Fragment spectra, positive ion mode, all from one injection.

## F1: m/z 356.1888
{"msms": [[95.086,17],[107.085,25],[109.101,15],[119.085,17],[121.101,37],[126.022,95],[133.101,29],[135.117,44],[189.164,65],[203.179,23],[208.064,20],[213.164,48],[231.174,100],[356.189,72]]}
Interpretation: Level 3: related to FA 20:4 amide of taurine, with -C4H8 (-56.0626 Da). That gives C18H29NO4S ([M+H]+). Suggests C4H8 fewer (shorter chain). The scaffold is a hypothesis. It comes off at 307 s.
Peak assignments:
95.086: C7H11+
107.085: C8H11+
109.101: C8H13+
119.085: C9H11+
121.101: C9H13+
126.022: C2H8NO3S+
133.101: C10H13+
135.117: C10H15+
189.164: C14H21+ (C4H9NO4S lost)
203.179: C15H23+ (C3H7NO4S lost)
213.164: C16H21+ (C2H9NO4S lost)
231.174: C16H23O+ (C2H7NO3S lost)
356.189: C18H30NO4S+ precursor

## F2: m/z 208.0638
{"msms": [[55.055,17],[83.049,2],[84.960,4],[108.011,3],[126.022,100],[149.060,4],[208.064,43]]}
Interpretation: Ion formula C7H14NO4S+; adduct and structure open. It comes off at 308 s.
Structure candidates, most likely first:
C=CCCC(=O)NCCS(=O)(=O)O as [M+H]+ (in silico) 8%
2-(4-hydroxypentanoylamino)ethanesulfonic acid, CC(O)CCC(=O)NCCS(=O)(=O)O as [M+H-H2O]+ 4%
other 88%
Peak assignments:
55.055: C4H7+ (C3H7NO4S lost)
126.022: C2H8NO3S+ (C5H6O lost)
208.064: C7H14NO4S+ precursor

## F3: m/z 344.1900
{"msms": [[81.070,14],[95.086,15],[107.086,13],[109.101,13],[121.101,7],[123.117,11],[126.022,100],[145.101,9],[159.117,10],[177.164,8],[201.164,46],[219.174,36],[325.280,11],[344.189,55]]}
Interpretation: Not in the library, but it fragments like FA 18:3 amide of taurine offset by -42.0470 = -C3H6. So [M+H]+ of C17H29NO4S. The link is tentative. It comes off at 314 s.
Peak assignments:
81.070: C6H9+
95.086: C7H11+
107.086: C8H11+
109.101: C8H13+
121.101: C9H13+
123.117: C9H15+
126.022: C2H8NO3S+
145.101: C11H13+ (C6H17NO4S lost)
159.117: C12H15+ (C5H15NO4S lost)
201.164: C15H21+ (C2H9NO4S lost)
219.174: C15H23O+ (C2H7NO3S lost)
344.189: C17H30NO4S+ precursor

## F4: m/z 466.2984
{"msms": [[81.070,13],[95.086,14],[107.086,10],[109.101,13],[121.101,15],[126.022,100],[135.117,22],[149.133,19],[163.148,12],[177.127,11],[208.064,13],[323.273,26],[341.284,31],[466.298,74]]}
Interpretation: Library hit: Taurolithocholic acid; C26H45NO5S; [M+H-H2O]+; CC(CCC(=O)NCCS(=O)(=O)O)C1CCC2C3CCC4CC(O)CCC4(C)C3CCC12C. It comes off at 319 s.
Peak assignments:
81.070: C6H9+
95.086: C7H11+
107.086: C8H11+
109.101: C8H13+
121.101: C9H13+
126.022: C2H8NO3S+
135.117: C10H15+
149.133: C11H17+
163.148: C12H19+
177.127: C12H17O+
208.064: C7H14NO4S+ from *C(C)CCC(=O)NCCS(=O)(=O)O
323.273: C24H35+ (C2H9NO4S lost)
341.284: C24H37O+ (C2H7NO3S lost)
466.298: C26H44NO4S+ precursor

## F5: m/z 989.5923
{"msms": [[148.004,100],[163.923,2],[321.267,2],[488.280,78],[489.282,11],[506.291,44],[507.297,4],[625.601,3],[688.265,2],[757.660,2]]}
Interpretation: Ion formula C52H90N2NaO10S2+; adduct and structure open. It comes off at 335 s.
Structure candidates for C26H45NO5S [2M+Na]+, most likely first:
Taurolithocholic acid, CC(CCC(=O)NCCS(=O)(=O)O)C1CCC2C3CCC4CC(O)CCC4(C)C3CCC12C 23%
CC(CCC(=O)NCCS(=O)(=O)O)C1CCC2C3C(O)CC4CCCCC4(C)C3CCC12C 3%
other 74%

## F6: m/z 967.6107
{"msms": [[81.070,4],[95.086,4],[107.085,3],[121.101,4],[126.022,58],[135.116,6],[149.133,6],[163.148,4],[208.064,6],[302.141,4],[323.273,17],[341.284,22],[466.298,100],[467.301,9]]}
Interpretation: Ion formula C52H91N2O10S2+; adduct and structure open. It comes off at 336 s.
Peak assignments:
81.070: C6H9+
95.086: C7H11+
126.022: C2H8NO3S+
135.116: C10H15+
149.133: C11H17+
208.064: C7H14NO4S+
323.273: C24H35+
341.284: C24H37O+
466.298: C26H44NO4S+

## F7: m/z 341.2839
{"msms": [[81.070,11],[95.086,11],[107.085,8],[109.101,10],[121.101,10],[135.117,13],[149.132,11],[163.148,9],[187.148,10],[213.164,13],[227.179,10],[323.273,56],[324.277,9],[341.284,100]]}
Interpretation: Ion formula C24H37O+; adduct and structure open. May be an in-source fragment of F6. It comes off at 336 s.
Peak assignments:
81.070: C6H9+
95.086: C7H11+
107.085: C8H11+
109.101: C8H13+
121.101: C9H13+
135.117: C10H15+
149.132: C11H17+ (C13H20O lost)
163.148: C12H19+ (C12H18O lost)
187.148: C14H19+ (C10H18O lost)
213.164: C16H21+ (C8H16O lost)
227.179: C17H23+ (C7H14O lost)
323.273: C24H35+ (H2O lost)
341.284: C24H37O+ precursor

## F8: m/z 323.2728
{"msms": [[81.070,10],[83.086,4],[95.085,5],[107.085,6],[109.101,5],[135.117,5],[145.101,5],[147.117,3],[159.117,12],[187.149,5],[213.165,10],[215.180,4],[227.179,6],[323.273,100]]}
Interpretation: Ion formula C24H35+; adduct and structure open. It comes off at 337 s.
Peak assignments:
81.070: C6H9+
83.086: C6H11+
95.085: C7H11+
107.085: C8H11+
109.101: C8H13+
135.117: C10H15+ (C14H20 lost)
145.101: C11H13+ (C13H22 lost)
147.117: C11H15+ (C13H20 lost)
159.117: C12H15+ (C12H20 lost)
187.149: C14H19+ (C10H16 lost)
213.165: C16H21+ (C8H14 lost)
215.180: C16H23+ (C8H12 lost)
227.179: C17H23+ (C7H12 lost)
323.273: C24H35+ precursor

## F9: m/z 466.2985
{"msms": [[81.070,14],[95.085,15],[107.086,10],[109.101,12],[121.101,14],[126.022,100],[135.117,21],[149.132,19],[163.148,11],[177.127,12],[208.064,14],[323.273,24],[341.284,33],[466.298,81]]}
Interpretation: C26H45NO5S, seen as [M+H-H2O]+. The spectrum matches Taurolithocholic acid, CC(CCC(=O)NCCS(=O)(=O)O)C1CCC2C3CCC4CC(O)CCC4(C)C3CCC12C (MSI level 2). It comes off at 349 s.
Peak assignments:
81.070: C6H9+
95.085: C7H11+
107.086: C8H11+
109.101: C8H13+
121.101: C9H13+
126.022: C2H8NO3S+
135.117: C10H15+
149.132: C11H17+
163.148: C12H19+
177.127: C12H17O+
208.064: C7H14NO4S+ from *C(C)CCC(=O)NCCS(=O)(=O)O
323.273: C24H35+ (C2H9NO4S lost)
341.284: C24H37O+ (C2H7NO3S lost)
466.298: C26H44NO4S+ precursor

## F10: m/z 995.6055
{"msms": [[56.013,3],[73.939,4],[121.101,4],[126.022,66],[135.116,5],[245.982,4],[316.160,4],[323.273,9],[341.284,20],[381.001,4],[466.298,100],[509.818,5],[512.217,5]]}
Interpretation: Unknown. It comes off at 357 s.

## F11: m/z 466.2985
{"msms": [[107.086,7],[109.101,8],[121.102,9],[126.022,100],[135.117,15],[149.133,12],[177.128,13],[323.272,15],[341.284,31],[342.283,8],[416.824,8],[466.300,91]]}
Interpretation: Ion formula C26H44NO4S+; adduct and structure open. It comes off at 409 s.
Peak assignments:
107.086: C8H11+
109.101: C8H13+
121.102: C9H13+
126.022: C2H8NO3S+
135.117: C10H15+
149.133: C11H17+
177.128: C12H17O+
341.284: C24H37O+ (C2H7NO3S lost)
342.283: C20H40NOS+ (C6H4O3 lost)
466.300: C26H44NO4S+ precursor

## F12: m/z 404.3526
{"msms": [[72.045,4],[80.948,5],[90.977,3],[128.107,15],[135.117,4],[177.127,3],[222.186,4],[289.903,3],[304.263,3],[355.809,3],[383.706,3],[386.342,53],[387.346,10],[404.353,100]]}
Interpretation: Likely formula C26H45NO2 ([M+H]+, ion C26H46NO2+). It comes off at 416 s.
Structure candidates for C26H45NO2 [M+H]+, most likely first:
CC(O)(C1CCCCN1)C1CCC2C3CCC4CC(O)CCC4(C)C3CCC21C 34%
CC(O)(C1CCCNC1)C1CCC2C3CCC4CC(O)CCC4(C)C3CCC21C 5%
CC(CCC(=O)N(C)C)C1CCC2C3CCC4CC(O)CCC4(C)C3CCC12C 5%
CCCCCC(O)C=CC1C(O)CC2CC(=CCCCCN3CCCCC3)CC21 3%
other 53%
Peak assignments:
72.045: C3H6NO+
128.107: C7H14NO+
135.117: C10H15+
177.127: C12H17O+
222.186: C14H24NO+ (C12H22O lost)
304.263: C20H34NO+ (C6H12O lost)
386.342: C26H44NO+ (H2O lost)
404.353: C26H46NO2+ precursor

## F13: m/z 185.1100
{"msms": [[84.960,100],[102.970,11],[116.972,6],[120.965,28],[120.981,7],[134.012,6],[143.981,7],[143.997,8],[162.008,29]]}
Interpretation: No confident match or formula. It comes off at 438 s.

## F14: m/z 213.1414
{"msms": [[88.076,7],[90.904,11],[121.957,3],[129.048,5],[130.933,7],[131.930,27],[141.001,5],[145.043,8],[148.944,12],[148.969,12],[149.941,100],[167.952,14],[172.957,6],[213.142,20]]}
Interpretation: No annotation. It comes off at 472 s.

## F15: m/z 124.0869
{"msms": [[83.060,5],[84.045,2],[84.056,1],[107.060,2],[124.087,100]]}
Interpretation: Ion formula C6H10N3+; adduct and structure open. It comes off at 704 s.
Peak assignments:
83.060: C4H7N2+ (C2H3N lost)
84.056: C3H6N3+ (C3H4 lost)
107.060: C6H7N2+ (NH3 lost)
124.087: C6H10N3+ precursor

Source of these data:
MS platform: Q Exactive
Study design: Reference standards of bile acids and related lipids were analysed by LC-MS/MS to build a spectral library. Runs are individual standards, standard mixes, blanks and washes, so no biological comparison is designed.
Method: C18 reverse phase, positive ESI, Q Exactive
Run type: standard
Study: ONR Primary Bile acids
Accession: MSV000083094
